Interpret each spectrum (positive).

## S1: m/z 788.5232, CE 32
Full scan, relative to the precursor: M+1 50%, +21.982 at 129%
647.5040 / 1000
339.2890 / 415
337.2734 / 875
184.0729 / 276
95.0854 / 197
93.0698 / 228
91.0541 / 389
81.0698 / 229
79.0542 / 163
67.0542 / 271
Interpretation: Ion formula C45H75NO8P+; adduct and structure open. Likely class: Glycerophospholipids. Retention 7.8 min.
Assigned peaks: m/z 647.5040 C43H67O4+; m/z 339.2890 C21H39O3+; m/z 337.2734 C21H37O3+; m/z 184.0729 C5H15NO4P+; m/z 95.0854 C7H11+; m/z 93.0698 C7H9+; m/z 91.0541 C7H7+; m/z 81.0698 C6H9+; m/z 79.0542 C6H7+; m/z 67.0542 C5H7+

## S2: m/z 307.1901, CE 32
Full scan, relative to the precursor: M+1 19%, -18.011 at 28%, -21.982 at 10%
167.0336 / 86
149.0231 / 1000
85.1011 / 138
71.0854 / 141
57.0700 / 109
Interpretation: Ion formula C18H27O4+; adduct and structure open. Likely class: Benzene and substituted derivatives. Retention 7.8 min.
Assigned peaks: m/z 167.0336 C8H7O4+; m/z 149.0231 C8H5O3+; m/z 85.1011 C6H13+; m/z 71.0854 C5H11+; m/z 57.0700 C4H9+

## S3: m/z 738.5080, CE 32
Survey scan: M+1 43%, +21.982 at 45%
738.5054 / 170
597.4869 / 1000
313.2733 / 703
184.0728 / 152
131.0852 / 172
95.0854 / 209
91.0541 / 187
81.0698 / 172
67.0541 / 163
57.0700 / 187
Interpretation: Ion formula C41H73NO8P+; adduct and structure open. Likely class: Glycerophospholipids. Retention 7.8 min.
Assigned peaks: m/z 738.5054 C41H73NO8P+ (precursor); m/z 597.4869 C39H65O4+; m/z 313.2733 C19H37O3+; m/z 184.0728 C5H15NO4P+; m/z 131.0852 C10H11+; m/z 95.0854 C7H11+; m/z 91.0541 C7H7+; m/z 81.0698 C6H9+; m/z 67.0541 C5H7+; m/z 57.0700 C4H9+

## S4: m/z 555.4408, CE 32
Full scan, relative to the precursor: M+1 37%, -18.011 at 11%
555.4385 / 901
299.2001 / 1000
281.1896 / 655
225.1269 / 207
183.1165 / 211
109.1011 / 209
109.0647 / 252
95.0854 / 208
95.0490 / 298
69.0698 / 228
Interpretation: Ion formula C36H59O4+; adduct and structure open. Retention 7.8 min.
Assigned peaks: m/z 555.4385 C36H59O4+ (precursor); m/z 299.2001 C20H27O2+; m/z 281.1896 C20H25O+; m/z 225.1269 C16H17O+; m/z 183.1165 C14H15+; m/z 109.1011 C8H13+; m/z 109.0647 C7H9O+; m/z 95.0854 C7H11+; m/z 95.0490 C6H7O+; m/z 69.0698 C5H9+

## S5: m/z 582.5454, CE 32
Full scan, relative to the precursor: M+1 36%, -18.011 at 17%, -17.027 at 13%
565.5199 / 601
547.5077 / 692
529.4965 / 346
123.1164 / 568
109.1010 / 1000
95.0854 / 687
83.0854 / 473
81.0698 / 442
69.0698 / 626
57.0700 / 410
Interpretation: Ion formula C36H72NO4+; adduct and structure open. Retention 7.8 min.
Assigned peaks: m/z 565.5199 C36H69O4+ (loss of NH3); m/z 547.5077 C36H67O3+ (loss of H2O + NH3); m/z 529.4965 C36H65O2+ (loss of 2 H2O + NH3); m/z 109.1010 C8H13+; m/z 95.0854 C7H11+; m/z 83.0854 C6H11+; m/z 81.0698 C6H9+; m/z 69.0698 C5H9+; m/z 57.0700 C4H9+

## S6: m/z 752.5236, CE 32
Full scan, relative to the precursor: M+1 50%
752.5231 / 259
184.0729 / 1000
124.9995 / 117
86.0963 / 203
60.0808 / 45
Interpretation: Fragments are those of a phosphatidylcholine. Mass fits PC 34:5, C42H74NO8P, as [M+H]+. Sum composition; the individual chains are not resolved. Retention 7.8 min.
Assigned peaks: m/z 752.5231 C42H75NO8P+ (precursor); m/z 184.0729 C5H15NO4P+; m/z 124.9995 C2H6O4P+; m/z 86.0963 C5H12N+; m/z 60.0808 C3H10N+

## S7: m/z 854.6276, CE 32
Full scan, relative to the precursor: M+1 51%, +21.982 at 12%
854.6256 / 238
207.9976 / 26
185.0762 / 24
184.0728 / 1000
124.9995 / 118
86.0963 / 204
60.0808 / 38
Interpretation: No confident match or formula. Retention 7.8 min.

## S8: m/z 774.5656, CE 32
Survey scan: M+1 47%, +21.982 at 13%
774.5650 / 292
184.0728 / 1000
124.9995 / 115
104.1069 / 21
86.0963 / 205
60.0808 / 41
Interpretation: Ion formula C42H81NO9P+; adduct and structure open. Likely class: Glycerophospholipids. Retention 7.8 min.
Assigned peaks: m/z 774.5650 C42H81NO9P+ (precursor); m/z 184.0728 C5H15NO4P+; m/z 124.9995 C2H6O4P+; m/z 86.0963 C5H12N+; m/z 60.0808 C3H10N+

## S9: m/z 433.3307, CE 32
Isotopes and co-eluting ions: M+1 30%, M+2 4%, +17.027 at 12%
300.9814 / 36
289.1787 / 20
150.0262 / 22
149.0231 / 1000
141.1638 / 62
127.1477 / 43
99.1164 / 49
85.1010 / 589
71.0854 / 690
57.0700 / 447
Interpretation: Ion formula C27H45O4+; adduct and structure open. Likely class: Benzene and substituted derivatives. Retention 7.8 min.
Assigned peaks: m/z 149.0231 C8H5O3+; m/z 141.1638 C10H21+; m/z 127.1477 C9H19+; m/z 99.1164 C7H15+; m/z 85.1010 C6H13+; m/z 71.0854 C5H11+; m/z 57.0700 C4H9+

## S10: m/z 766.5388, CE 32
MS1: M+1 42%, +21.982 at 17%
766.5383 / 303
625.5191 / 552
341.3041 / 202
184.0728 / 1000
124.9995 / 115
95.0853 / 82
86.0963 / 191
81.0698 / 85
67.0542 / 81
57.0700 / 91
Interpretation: Ion formula C43H77NO8P+; adduct and structure open. Likely class: Glycerophospholipids. Retention 7.9 min.
Assigned peaks: m/z 766.5383 C43H77NO8P+ (precursor); m/z 625.5191 C41H69O4+; m/z 341.3041 C21H41O3+; m/z 184.0728 C5H15NO4P+; m/z 124.9995 C2H6O4P+; m/z 95.0853 C7H11+; m/z 86.0963 C5H12N+; m/z 81.0698 C6H9+; m/z 67.0542 C5H7+; m/z 57.0700 C4H9+

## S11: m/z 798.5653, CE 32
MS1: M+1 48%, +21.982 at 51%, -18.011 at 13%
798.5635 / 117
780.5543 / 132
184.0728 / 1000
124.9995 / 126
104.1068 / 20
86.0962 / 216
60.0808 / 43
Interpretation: Lipid PC 36:4;O (C44H80NO9P, [M+H]+); chains and positions are not fixed. Retention 7.9 min.
Assigned peaks: m/z 798.5635 C44H81NO9P+ (precursor); m/z 780.5543 C44H79NO8P+ (loss of H2O); m/z 184.0728 C5H15NO4P+; m/z 124.9995 C2H6O4P+; m/z 86.0962 C5H12N+; m/z 60.0808 C3H10N+

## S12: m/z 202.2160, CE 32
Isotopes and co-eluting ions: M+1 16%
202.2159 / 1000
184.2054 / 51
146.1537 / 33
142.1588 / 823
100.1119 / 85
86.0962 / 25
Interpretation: Likely formula C12H27NO ([M+H]+, ion C12H28NO+). Retention 7.9 min.
Candidates for C12H27NO [M+H]+, with the chance of each: 0.16 4-(dibutylamino)butan-2-ol, CCCCN(CCCC)CCC(C)O (in silico); 0.84 not listed
Assigned peaks: m/z 202.2159 C12H28NO+ (precursor); m/z 184.2054 C12H26N+ (loss of H2O); m/z 142.1588 C9H20N+ (loss of C3H8O); m/z 100.1119 C6H14N+

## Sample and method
Species: Mus musculus
MS platform: Thermo Q Exactive HF hybrid Orbitrap
Material: liver
Medium: standard chow diet
Dataset: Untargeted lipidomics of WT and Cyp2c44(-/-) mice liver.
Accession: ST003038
